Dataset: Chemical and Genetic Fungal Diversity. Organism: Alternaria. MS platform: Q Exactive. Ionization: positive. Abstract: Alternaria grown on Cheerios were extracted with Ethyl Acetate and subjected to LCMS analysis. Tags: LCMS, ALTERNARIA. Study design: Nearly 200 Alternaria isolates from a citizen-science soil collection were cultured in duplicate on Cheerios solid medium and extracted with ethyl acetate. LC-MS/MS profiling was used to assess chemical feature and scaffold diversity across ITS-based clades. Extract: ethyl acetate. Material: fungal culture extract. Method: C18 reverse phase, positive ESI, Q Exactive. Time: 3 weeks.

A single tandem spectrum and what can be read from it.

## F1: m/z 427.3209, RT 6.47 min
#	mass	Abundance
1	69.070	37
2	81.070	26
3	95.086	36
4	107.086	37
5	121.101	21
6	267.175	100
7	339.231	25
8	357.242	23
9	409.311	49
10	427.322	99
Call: Ion formula C28H43O3+; adduct and structure open. Class: Steroids and steroid derivatives.
Peak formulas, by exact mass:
427.322 C28H43O3+ precursor
409.311 C28H41O2+ loss of H2O
357.242 C23H33O3+ loss of C5H10
339.231 C23H31O2+ loss of C5H12O
267.175 C19H23O+ loss of C9H20O2
107.086 C8H11+
95.086 C7H11+
81.070 C6H9+
69.070 C5H9+
